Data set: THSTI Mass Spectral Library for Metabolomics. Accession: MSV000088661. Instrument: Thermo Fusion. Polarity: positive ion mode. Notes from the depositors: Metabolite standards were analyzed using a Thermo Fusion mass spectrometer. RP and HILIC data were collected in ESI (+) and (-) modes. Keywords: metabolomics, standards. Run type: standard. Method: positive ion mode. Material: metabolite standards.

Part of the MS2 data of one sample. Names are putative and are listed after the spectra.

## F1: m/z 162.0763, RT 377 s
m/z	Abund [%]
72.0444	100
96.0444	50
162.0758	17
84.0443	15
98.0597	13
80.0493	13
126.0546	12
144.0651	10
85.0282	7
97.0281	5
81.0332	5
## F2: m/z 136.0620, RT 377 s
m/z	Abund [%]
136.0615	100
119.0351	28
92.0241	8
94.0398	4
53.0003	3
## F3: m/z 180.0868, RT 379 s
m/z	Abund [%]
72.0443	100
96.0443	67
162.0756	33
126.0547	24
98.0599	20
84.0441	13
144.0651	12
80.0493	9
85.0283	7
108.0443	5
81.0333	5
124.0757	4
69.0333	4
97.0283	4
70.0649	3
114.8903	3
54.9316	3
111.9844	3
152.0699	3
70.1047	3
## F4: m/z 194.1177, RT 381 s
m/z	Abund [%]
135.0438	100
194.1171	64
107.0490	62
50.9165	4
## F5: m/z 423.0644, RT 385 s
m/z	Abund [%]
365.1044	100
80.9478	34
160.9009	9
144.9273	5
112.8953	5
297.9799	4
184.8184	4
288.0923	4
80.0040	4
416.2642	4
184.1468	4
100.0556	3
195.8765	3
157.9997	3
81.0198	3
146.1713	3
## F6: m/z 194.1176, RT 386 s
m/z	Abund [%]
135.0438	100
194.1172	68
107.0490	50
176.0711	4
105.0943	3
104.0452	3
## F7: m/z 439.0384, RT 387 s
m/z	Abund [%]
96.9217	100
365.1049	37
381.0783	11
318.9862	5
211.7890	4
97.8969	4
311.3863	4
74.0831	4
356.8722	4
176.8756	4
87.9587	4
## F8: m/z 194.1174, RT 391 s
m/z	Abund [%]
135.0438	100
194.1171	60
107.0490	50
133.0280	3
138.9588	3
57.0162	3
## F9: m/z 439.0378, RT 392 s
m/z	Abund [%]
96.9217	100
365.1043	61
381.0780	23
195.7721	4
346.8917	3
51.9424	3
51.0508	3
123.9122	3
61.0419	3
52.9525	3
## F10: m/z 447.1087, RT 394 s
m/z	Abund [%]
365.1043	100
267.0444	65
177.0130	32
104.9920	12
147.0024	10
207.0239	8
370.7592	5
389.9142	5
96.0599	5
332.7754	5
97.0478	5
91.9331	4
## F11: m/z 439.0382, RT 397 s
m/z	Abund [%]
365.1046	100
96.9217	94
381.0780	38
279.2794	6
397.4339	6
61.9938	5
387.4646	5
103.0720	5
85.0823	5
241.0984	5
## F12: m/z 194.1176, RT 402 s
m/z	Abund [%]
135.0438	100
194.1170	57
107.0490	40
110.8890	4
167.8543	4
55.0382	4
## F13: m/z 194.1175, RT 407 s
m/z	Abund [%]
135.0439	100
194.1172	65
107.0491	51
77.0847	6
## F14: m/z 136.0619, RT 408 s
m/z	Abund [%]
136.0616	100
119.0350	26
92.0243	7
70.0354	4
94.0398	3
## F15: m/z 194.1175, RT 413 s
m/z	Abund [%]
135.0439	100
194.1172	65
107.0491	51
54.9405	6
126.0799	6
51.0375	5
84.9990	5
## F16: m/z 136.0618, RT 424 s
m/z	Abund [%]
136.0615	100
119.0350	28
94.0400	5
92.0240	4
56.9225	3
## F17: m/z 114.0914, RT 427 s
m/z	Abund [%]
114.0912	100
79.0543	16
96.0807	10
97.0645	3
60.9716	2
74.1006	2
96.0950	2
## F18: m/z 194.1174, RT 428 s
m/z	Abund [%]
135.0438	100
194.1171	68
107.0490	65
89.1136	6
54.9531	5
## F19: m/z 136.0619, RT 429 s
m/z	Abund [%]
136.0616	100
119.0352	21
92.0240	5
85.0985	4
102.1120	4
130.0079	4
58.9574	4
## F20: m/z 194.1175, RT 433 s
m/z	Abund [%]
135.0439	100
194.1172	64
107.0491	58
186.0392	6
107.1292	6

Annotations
F1 (162.0763): Ion formula C6H12NO4+; adduct and structure open. Possibly an in-source product of F3.
F2 (136.0620): Ion formula C5H6N5+; adduct and structure open.
F3 (180.0868): Ion C6H14NO5+, likely [M+H]+ of C6H13NO5; structure open.
Candidates for C6H13NO5 [M+H]+, with the chance of each: 3-amino-5-(hydroxymethyl)oxane-2,4,6-triol, NC1C(O)OC(O)C(CO)C1O (0.08); Glucosamine, NC1C(O)OC(CO)C(O)C1O (0.08); 2-amino-3,4,5,6-tetrahydroxyhexanal, NC(C=O)C(O)C(O)C(O)CO (0.06); not listed (0.78)
F4 (194.1177): Ion formula C11H16NO2+; adduct and structure open.
F5 (423.0644): Not annotated.
F6 (194.1176): Ion formula C11H16NO2+; adduct and structure open.
F7 (439.0384): Not annotated.
F8 (194.1174): Ion formula C11H16NO2+; adduct and structure open.
F9 (439.0378): Not annotated.
F10 (447.1087): No annotation.
F11 (439.0382): Unknown.
F12 (194.1176): Ion formula C11H16NO2+; adduct and structure open.
F13 (194.1175): Ion formula C11H16NO2+; adduct and structure open.
F14 (136.0619): Ion formula C5H6N5+; adduct and structure open.
F15 (194.1175): Ion formula C11H16NO2+; adduct and structure open.
F16 (136.0618): Ion formula C5H6N5+; adduct and structure open.
F17 (114.0914): Ion formula C6H12NO+; adduct and structure open.
F18 (194.1174): Ion formula C11H16NO2+; adduct and structure open.
F19 (136.0619): Ion formula C5H6N5+; adduct and structure open. Likely class: Imidazopyrimidines.
F20 (194.1175): Ion formula C11H16NO2+; adduct and structure open.
